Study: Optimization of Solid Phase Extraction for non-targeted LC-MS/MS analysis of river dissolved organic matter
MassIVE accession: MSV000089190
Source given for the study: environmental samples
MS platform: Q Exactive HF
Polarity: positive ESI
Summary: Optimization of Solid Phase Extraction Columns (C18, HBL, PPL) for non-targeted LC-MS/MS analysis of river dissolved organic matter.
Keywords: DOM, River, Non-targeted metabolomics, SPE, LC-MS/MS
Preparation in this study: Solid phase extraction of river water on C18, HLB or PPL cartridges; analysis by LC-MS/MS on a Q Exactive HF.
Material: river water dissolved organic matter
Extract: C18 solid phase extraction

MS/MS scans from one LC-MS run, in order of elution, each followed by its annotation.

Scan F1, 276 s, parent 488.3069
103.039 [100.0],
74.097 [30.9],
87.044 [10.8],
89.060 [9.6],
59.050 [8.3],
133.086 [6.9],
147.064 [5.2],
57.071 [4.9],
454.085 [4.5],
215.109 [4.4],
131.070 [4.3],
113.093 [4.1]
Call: The ion is C21H46NO11+.
Peaks: 147.064 = C6H11O4+ | 133.086 = C6H13O3+ | 131.070 = C6H11O3+ | 103.039 = C4H7O3+ | 89.060 = C4H9O2+ | 87.044 = C4H7O2+ | 59.050 = C3H7O+ | 57.071 = C4H9+

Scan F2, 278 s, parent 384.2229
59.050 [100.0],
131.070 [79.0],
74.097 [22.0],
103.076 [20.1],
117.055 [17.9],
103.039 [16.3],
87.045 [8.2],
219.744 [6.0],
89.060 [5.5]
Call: The ion is C16H34NO9+.
Peaks: 131.070 = C6H11O3+ | 117.055 = C5H9O3+ | 103.076 = C5H11O2+ | 103.039 = C4H7O3+ | 89.060 = C4H9O2+ | 87.045 = C4H7O2+ | 59.050 = C3H7O+

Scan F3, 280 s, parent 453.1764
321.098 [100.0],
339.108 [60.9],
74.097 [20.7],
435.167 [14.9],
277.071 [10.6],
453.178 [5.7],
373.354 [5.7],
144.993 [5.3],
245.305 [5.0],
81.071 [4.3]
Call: No confident match or formula.

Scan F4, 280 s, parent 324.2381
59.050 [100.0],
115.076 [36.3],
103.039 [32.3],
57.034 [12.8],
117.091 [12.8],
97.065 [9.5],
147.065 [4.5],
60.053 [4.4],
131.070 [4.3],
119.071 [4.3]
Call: Ion C15H34NO6+, likely [M+NH4]+ of C15H30O6; structure open.
Peaks: 147.065 = C6H11O4+ (C9H23NO2 lost) | 131.070 = C6H11O3+ (C9H23NO3 lost) | 119.071 = C5H11O3+ | 117.091 = C6H13O2+ | 115.076 = C6H11O2+ | 103.039 = C4H7O3+ | 97.065 = C6H9O+ | 59.050 = C3H7O+ | 57.034 = C3H5O+

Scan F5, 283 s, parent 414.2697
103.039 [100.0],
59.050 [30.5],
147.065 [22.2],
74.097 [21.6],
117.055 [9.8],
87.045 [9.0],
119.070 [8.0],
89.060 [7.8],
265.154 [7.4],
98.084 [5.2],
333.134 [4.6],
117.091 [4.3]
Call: The ion is C18H40NO9+.
Peaks: 147.065 = C6H11O4+ | 119.070 = C5H11O3+ | 117.091 = C6H13O2+ | 117.055 = C5H9O3+ | 103.039 = C4H7O3+ | 89.060 = C4H9O2+ | 87.045 = C4H7O2+ | 59.050 = C3H7O+

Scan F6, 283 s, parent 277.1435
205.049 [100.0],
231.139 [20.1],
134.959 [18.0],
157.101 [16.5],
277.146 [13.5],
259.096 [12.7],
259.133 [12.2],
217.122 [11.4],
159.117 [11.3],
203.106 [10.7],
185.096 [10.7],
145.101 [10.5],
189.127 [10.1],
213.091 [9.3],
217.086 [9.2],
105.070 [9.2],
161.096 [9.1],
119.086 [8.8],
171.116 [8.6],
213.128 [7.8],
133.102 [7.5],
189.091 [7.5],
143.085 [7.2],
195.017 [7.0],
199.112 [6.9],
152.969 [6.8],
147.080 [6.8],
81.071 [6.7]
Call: The ion is C16H21O4+.
Peaks: 277.146 = C16H21O4+ (precursor) | 259.133 = C16H19O3+ (H2O lost) | 231.139 = C15H19O2+ (CH2O2 lost) | 217.122 = C14H17O2+ (C2H4O2 lost) | 217.086 = C13H13O3+ (C3H8O lost) | 213.128 = C15H17O+ (CH2O2 + H2O lost) | 213.091 = C14H13O2+ (C2H8O2 lost) | 205.049 = C11H9O4+ (C5H12 lost) | 203.106 = C13H15O2+ (C3H6O2 lost) | 199.112 = C14H15O+ (C2H6O3 lost) | 189.127 = C13H17O+ (C3H4O3 lost) | 189.091 = C12H13O2+ (C4H8O2 lost) | 185.096 = C13H13O+ (C3H8O3 lost) | 161.096 = C11H13O+ (C5H8O3 lost) | 159.117 = C12H15+ (C4H6O4 lost) | 157.101 = C12H13+ (C4H8O4 lost) | 147.080 = C10H11O+ (C6H10O3 lost) | 145.101 = C11H13+ (C5H8O4 lost) | 143.085 = C11H11+ (C5H10O4 lost) | 133.102 = C10H13+ (C6H8O4 lost) | 119.086 = C9H11+ (C7H10O4 lost) | 105.070 = C8H9+ (C8H12O4 lost) | 81.071 = C6H9+ (C10H12O4 lost)

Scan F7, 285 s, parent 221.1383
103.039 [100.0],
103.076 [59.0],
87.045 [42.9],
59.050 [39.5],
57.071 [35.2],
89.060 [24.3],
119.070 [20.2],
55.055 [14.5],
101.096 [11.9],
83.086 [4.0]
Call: Ion C10H21O5+, likely [M+H]+ of C10H20O5; structure open.
Peaks: 119.070 = C5H11O3+ (C5H10O2 lost) | 103.076 = C5H11O2+ (C5H10O3 lost) | 103.039 = C4H7O3+ (C6H14O2 lost) | 101.096 = C6H13O+ (C4H8O4 lost) | 89.060 = C4H9O2+ (C6H12O3 lost) | 87.045 = C4H7O2+ (C6H14O3 lost) | 83.086 = C6H11+ (C4H10O5 lost) | 59.050 = C3H7O+ (C7H14O4 lost) | 57.071 = C4H9+ (C6H12O5 lost) | 55.055 = C4H7+ (C6H14O5 lost)
Chance of each structure for C10H20O5 [M+H]+: 2-[2-(2-butoxyethoxy)ethoxy]acetic acid, CCCCOCCOCCOCC(=O)O, p=0.34 | other, p=0.66

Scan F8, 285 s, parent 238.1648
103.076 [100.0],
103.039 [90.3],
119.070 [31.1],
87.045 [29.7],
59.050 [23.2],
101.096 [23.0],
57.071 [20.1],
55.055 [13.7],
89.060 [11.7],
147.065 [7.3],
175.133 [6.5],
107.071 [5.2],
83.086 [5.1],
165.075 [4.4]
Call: Ion C10H24NO5+, likely [M+NH4]+ of C10H20O5; structure open. Class: Carboxylic acids and derivatives.
Peaks: 175.133 = C9H19O3+ (CH5NO2 lost) | 165.075 = C6H13O5+ (C4H11N lost) | 119.070 = C5H11O3+ (C5H13NO2 lost) | 107.071 = C4H11O3+ (C6H13NO2 lost) | 103.076 = C5H11O2+ (C5H13NO3 lost) | 103.039 = C4H7O3+ (C6H17NO2 lost) | 101.096 = C6H13O+ (C4H11NO4 lost) | 89.060 = C4H9O2+ (C6H15NO3 lost) | 87.045 = C4H7O2+ (C6H17NO3 lost) | 83.086 = C6H11+ (C4H13NO5 lost) | 59.050 = C3H7O+ (C7H17NO4 lost) | 57.071 = C4H9+ (C6H15NO5 lost) | 55.055 = C4H7+ (C6H17NO5 lost)
Chance of each structure for C10H20O5 [M+NH4]+: 2-[2-(2-butoxyethoxy)ethoxy]acetic acid, CCCCOCCOCCOCC(=O)O, p=0.42 | other, p=0.58

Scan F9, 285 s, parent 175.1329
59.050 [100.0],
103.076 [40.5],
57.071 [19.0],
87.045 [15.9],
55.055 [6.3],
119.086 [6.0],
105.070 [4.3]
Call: The ion is C9H19O3+.
Peaks: 105.070 = C8H9+ (CH10O3 lost) | 103.076 = C5H11O2+ (C4H8O lost) | 87.045 = C4H7O2+ (C5H12O lost) | 59.050 = C3H7O+ (C6H12O2 lost) | 57.071 = C4H9+ (C5H10O3 lost) | 55.055 = C4H7+ (C5H12O3 lost)

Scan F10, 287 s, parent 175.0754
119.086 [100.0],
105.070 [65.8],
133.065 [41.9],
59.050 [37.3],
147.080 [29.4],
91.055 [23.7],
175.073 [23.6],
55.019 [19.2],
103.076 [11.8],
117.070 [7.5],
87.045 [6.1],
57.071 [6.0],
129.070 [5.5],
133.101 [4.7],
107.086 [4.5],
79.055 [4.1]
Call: The ion is C11H11O2+.
Peaks: 147.080 = C10H11O+ (CO lost) | 133.065 = C9H9O+ (C2H2O lost) | 129.070 = C10H9+ (CH2O2 lost) | 119.086 = C9H11+ (C2O2 lost) | 117.070 = C9H9+ (C2H2O2 lost) | 105.070 = C8H9+ (C3H2O2 lost) | 91.055 = C7H7+ (C4H4O2 lost) | 87.045 = C4H7O2+ (C7H4 lost) | 79.055 = C6H7+ (C5H4O2 lost) | 59.050 = C3H7O+ (C8H4O lost) | 55.019 = C3H3O+ (C8H8O lost)

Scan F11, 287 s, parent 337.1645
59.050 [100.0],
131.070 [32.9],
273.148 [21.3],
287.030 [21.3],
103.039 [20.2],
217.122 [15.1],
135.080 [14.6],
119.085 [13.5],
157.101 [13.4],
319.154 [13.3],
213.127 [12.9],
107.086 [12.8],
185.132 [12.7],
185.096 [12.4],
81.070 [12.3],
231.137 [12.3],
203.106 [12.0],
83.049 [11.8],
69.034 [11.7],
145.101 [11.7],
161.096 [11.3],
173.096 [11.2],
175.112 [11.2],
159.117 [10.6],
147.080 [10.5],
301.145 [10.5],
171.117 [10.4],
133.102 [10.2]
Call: Ion C18H25O6+, likely [M+H]+ of C18H24O6; structure open.
Peaks: 319.154 = C18H23O5+ (H2O lost) | 301.145 = C18H21O4+ (2 H2O lost) | 273.148 = C17H21O3+ (CH2O2 + H2O lost) | 231.137 = C15H19O2+ (C3H6O4 lost) | 217.122 = C14H17O2+ (C4H8O4 lost) | 213.127 = C15H17O+ (C3H8O5 lost) | 203.106 = C13H15O2+ (C5H10O4 lost) | 185.132 = C14H17+ (C4H8O6 lost) | 185.096 = C13H13O+ (C5H12O5 lost) | 175.112 = C12H15O+ (C6H10O5 lost) | 173.096 = C12H13O+ (C6H12O5 lost) | 171.117 = C13H15+ (C5H10O6 lost) | 161.096 = C11H13O+ (C7H12O5 lost) | 159.117 = C12H15+ (C6H10O6 lost) | 157.101 = C12H13+ (C6H12O6 lost) | 147.080 = C10H11O+ (C8H14O5 lost) | 145.101 = C11H13+ (C7H12O6 lost) | 135.080 = C9H11O+ | 133.102 = C10H13+ | 131.070 = C6H11O3+ | 119.085 = C9H11+ | 107.086 = C8H11+ | 103.039 = C4H7O3+ | 83.049 = C5H7O+ | 81.070 = C6H9+ | 69.034 = C4H5O+ | 59.050 = C3H7O+
Chance of each structure for C18H24O6 [M+H]+: CC(O)C1OC(=O)CC2C3(C)CCCC4(C)C(=O)OC(C43)C3OC132 (in silico), p=0.13 | COC1OC(=O)C=C2C3(C)CCCC(C)(C(C)=O)C3C(O)C3OC213, p=0.04 | other, p=0.83

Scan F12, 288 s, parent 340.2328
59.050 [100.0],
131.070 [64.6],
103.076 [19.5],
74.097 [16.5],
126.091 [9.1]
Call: Ion C15H34NO7+, likely [M+NH4]+ of C15H30O7; structure open. Class: Organooxygen compounds.
Peaks: 131.070 = C6H11O3+ | 103.076 = C5H11O2+ | 59.050 = C3H7O+
Chance of each structure for C15H30O7 [M+NH4]+: CC(O)COC(C)COC(C)COC(C)COC(C)C(=O)O (in silico), p=0.17 | other, p=0.83

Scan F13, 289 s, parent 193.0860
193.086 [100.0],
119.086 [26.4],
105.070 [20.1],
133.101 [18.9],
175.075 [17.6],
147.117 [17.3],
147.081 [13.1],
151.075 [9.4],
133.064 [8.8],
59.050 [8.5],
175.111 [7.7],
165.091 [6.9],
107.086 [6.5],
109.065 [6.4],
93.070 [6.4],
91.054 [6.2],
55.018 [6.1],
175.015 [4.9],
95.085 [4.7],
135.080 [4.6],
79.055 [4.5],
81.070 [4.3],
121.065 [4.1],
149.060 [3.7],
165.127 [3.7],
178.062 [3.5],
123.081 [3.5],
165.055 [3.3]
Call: The ion is C11H13O3+.
Peaks: 193.086 = C11H13O3+ (precursor) | 178.062 = C10H10O3+• | 175.075 = C11H11O2+ (H2O lost) | 165.091 = C10H13O2+ (CO lost) | 165.055 = C9H9O3+ (C2H4 lost) | 151.075 = C9H11O2+ (C2H2O lost) | 149.060 = C9H9O2+ (C2H4O lost) | 147.081 = C10H11O+ (CH2O2 lost) | 135.080 = C9H11O+ (C2H2O2 lost) | 133.064 = C9H9O+ (C2H4O2 lost) | 123.081 = C8H11O+ (C3H2O2 lost) | 121.065 = C8H9O+ (C3H4O2 lost) | 119.086 = C9H11+ (C2H2O3 lost) | 109.065 = C7H9O+ (C4H4O2 lost) | 107.086 = C8H11+ (C3H2O3 lost) | 105.070 = C8H9+ (C3H4O3 lost) | 95.085 = C7H11+ (C4H2O3 lost) | 93.070 = C7H9+ (C4H4O3 lost) | 91.054 = C7H7+ (C4H6O3 lost) | 81.070 = C6H9+ (C5H4O3 lost) | 79.055 = C6H7+ (C5H6O3 lost) | 59.050 = C3H7O+ (C8H6O2 lost) | 55.018 = C3H3O+ (C8H10O2 lost)

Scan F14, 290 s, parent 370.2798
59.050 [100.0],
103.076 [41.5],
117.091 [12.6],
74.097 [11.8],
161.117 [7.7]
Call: Ion C17H40NO7+, likely [M+NH4]+ of C17H36O7; structure open.
Peaks: 161.117 = C8H17O3+ | 117.091 = C6H13O2+ | 103.076 = C5H11O2+ | 59.050 = C3H7O+
Chance of each structure for C17H36O7 [M+NH4]+: CC(O)COC(C)COC(C)COC(C)COC(C)COCCO (in silico), p=0.10 | CC(CO)OCC(C)OCC(C)OCC(C)OCC(C)OCCO (in silico), p=0.03 | other, p=0.87

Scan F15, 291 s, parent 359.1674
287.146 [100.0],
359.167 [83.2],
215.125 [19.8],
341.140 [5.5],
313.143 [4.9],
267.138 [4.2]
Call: Ion C15H28NaO8+, likely [M+Na]+ of C15H28O8; structure open.
Peaks: 359.167 = C15H28NaO8+ (precursor) | 287.146 = C12H24NaO6+ (C3H4O2 lost) | 215.125 = C9H20NaO4+ (C6H8O4 lost)
Chance of each structure for C15H28O8 [M+Na]+: C=COCCOCCOCCOCCOCCOCCC(=O)O, p=0.18 | O=C(O)CCOCCOCCCCCOCCOCCC(=O)O (in silico), p=0.03 | other, p=0.79

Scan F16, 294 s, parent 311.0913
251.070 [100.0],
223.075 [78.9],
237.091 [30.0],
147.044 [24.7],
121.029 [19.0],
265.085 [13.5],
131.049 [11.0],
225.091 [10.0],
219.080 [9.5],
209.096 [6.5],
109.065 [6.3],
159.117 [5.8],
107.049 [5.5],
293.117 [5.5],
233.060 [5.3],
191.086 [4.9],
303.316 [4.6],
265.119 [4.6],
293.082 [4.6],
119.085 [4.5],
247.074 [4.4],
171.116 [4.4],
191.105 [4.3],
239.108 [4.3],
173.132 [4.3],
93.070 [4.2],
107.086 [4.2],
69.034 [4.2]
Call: Ion C18H15O5+, likely [M+H]+ of C18H14O5; structure open.
Peaks: 293.082 = C18H13O4+ (H2O lost) | 251.070 = C16H11O3+ (C2H4O2 lost) | 239.108 = C16H15O2+ (C2O3 lost) | 237.091 = C16H13O2+ (C2H2O3 lost) | 233.060 = C16H9O2+ (C2H6O3 lost) | 225.091 = C15H13O2+ (C3H2O3 lost) | 223.075 = C15H11O2+ (C3H4O3 lost) | 219.080 = C16H11O+ (C2H4O4 lost) | 209.096 = C15H13O+ (C3H2O4 lost) | 191.086 = C15H11+ (C3H4O5 lost) | 147.044 = C9H7O2+ (C9H8O3 lost) | 131.049 = C9H7O+ (C9H8O4 lost) | 121.029 = C7H5O2+ (C11H10O3 lost) | 109.065 = C7H9O+ | 107.049 = C7H7O+ | 93.070 = C7H9+ | 69.034 = C4H5O+

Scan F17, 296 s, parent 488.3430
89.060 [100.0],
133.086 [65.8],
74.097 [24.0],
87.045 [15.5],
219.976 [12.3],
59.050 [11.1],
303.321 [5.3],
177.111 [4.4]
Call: The ion is C22H50NO10+.
Peaks: 133.086 = C6H13O3+ | 89.060 = C4H9O2+ | 87.045 = C4H7O2+ | 59.050 = C3H7O+

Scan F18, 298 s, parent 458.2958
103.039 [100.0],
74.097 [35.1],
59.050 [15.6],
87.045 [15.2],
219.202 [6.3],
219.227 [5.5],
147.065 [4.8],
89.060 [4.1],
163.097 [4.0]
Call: The ion is C20H44NO10+.
Peaks: 163.097 = C7H15O4+ | 147.065 = C6H11O4+ | 103.039 = C4H7O3+ | 89.060 = C4H9O2+ | 87.045 = C4H7O2+ | 59.050 = C3H7O+

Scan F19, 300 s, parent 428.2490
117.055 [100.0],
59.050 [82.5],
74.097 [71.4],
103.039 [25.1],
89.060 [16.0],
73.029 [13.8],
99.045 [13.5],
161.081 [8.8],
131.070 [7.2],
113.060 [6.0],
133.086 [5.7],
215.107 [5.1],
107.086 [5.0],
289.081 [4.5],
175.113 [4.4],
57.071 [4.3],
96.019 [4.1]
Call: The ion is C18H38NO10+.
Peaks: 215.107 = C14H15O2+ | 161.081 = C7H13O4+ | 133.086 = C6H13O3+ | 131.070 = C6H11O3+ | 117.055 = C5H9O3+ | 113.060 = C6H9O2+ | 107.086 = C8H11+ | 103.039 = C4H7O3+ | 99.045 = C5H7O2+ | 89.060 = C4H9O2+ | 73.029 = C3H5O2+ | 59.050 = C3H7O+ | 57.071 = C4H9+

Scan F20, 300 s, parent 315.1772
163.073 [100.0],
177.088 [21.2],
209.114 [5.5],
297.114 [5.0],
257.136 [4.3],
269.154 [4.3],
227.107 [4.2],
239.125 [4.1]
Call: Unassigned.

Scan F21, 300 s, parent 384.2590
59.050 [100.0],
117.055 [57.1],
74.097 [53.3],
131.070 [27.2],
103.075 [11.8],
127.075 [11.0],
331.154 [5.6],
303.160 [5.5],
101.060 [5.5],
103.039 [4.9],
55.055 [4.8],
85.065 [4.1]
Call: The ion is C17H38NO8+.
Peaks: 131.070 = C6H11O3+ | 127.075 = C7H11O2+ | 117.055 = C5H9O3+ | 103.075 = C5H11O2+ | 103.039 = C4H7O3+ | 101.060 = C5H9O2+ | 85.065 = C5H9O+ | 59.050 = C3H7O+ | 55.055 = C4H7+

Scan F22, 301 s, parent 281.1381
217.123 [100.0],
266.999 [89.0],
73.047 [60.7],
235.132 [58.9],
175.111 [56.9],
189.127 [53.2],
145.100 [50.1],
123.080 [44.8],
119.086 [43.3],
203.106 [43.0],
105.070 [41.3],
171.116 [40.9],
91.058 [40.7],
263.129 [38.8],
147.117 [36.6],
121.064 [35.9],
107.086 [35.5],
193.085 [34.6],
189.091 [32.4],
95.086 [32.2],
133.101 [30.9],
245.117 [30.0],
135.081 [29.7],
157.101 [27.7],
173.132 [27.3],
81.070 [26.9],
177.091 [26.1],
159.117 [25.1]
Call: The ion is C15H21O5+.
Peaks: 263.129 = C15H19O4+ (H2O lost) | 245.117 = C15H17O3+ (2 H2O lost) | 217.123 = C14H17O2+ (CH2O2 + H2O lost) | 203.106 = C13H15O2+ (C2H6O3 lost) | 189.091 = C12H13O2+ (C3H8O3 lost) | 177.091 = C11H13O2+ (C4H8O3 lost) | 175.111 = C12H15O+ (C3H6O4 lost) | 173.132 = C13H17+ (C2H4O5 lost) | 171.116 = C13H15+ (C2H6O5 lost) | 159.117 = C12H15+ (C3H6O5 lost) | 157.101 = C12H13+ (C3H8O5 lost) | 147.117 = C11H15+ (C4H6O5 lost) | 135.081 = C9H11O+ (C6H10O4 lost) | 133.101 = C10H13+ (C5H8O5 lost) | 123.080 = C8H11O+ (C7H10O4 lost) | 121.064 = C8H9O+ (C7H12O4 lost) | 119.086 = C9H11+ (C6H10O5 lost) | 107.086 = C8H11+ (C7H10O5 lost) | 105.070 = C8H9+ (C7H12O5 lost) | 95.086 = C7H11+ (C8H10O5 lost) | 81.070 = C6H9+
